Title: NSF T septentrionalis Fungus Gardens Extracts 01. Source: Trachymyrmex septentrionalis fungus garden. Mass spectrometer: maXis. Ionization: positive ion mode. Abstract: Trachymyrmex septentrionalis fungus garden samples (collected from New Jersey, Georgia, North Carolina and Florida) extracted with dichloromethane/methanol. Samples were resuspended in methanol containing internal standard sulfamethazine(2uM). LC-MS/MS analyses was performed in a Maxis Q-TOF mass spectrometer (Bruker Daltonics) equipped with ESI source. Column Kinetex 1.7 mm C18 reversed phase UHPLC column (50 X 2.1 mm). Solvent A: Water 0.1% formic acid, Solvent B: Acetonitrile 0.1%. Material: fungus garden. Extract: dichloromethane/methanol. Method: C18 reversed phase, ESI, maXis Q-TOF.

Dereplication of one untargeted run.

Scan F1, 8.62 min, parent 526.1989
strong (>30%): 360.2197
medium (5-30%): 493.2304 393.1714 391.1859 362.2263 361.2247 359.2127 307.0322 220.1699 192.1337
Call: No annotation.

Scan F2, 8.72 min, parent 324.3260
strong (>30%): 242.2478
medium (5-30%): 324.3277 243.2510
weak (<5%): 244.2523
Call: Ion C21H42NO+, likely [M+H]+ of C21H41NO; structure open. (p = 0.96).
Fragment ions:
  324.3277 C21H42NO+ precursor
  242.2478 C15H32NO+
Possible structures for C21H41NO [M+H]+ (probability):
  CCCCCCCCCCCCCCC(=O)NC1CCCCC1 (in silico) 0.10
  other 0.90

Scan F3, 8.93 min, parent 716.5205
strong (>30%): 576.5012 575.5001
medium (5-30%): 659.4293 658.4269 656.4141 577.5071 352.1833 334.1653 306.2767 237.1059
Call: [M+H]+ of PE 34:2, C39H74NO8P (rule-based lipid annotation).
Fragment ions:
  575.5001 C37H67O4+
  334.1653 C18H24NO5+

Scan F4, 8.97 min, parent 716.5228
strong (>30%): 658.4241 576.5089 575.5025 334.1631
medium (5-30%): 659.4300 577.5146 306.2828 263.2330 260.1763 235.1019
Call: PE 34:2, C39H74NO8P, [M+H]+; phosphatidylethanolamine by its class-specific fragments.
Fragment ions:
  576.5089 C33H71NO4P+
  575.5025 C37H67O4+

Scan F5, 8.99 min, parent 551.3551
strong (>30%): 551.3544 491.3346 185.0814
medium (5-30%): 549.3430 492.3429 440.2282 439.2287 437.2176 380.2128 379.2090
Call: Ion C29H52NaO8+, likely [M+Na]+ of C29H52O8; structure open. (p = 0.96).
Fragment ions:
  551.3544 C29H52NaO8+ precursor
  491.3346 C27H48NaO6+
  439.2287 C21H36NaO8+
  379.2090 C19H32NaO6+
  185.0814 C9H13O4+

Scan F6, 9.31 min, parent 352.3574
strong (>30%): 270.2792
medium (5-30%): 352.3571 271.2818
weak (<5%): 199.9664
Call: Ion C23H46NO+, likely [M+H]+ of C23H45NO; structure open. (p = 0.91).
Fragment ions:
  352.3571 C23H46NO+ precursor
  270.2792 C17H36NO+
Possible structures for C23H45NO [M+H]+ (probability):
  N-cyclohexylheptadecanamide, CCCCCCCCCCCCCCCCC(=O)NC1CCCCC1 0.25
  CCCCCCCCCCCCCCCC(=O)N(C)C1CCCCC1 (in silico) 0.04
  other 0.71

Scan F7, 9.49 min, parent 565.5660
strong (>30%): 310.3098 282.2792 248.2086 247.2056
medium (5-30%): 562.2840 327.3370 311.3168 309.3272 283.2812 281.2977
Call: Ion C36H73N2O2+, likely [M+H]+ of C36H72N2O2; structure open. (p = 0.96).
Fragment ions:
  327.3370 C20H43N2O+
  310.3098 C20H40NO+
  309.3272 C20H41N2+
  282.2792 C18H36NO+
  247.2056 C17H27O+
Possible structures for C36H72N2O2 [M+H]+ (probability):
  N-[2-(hexadecanoylamino)ethyl]octadecanamide, CCCCCCCCCCCCCCCCCC(=O)NCCNC(=O)CCCCCCCCCCCCCCC 0.46
  other 0.54
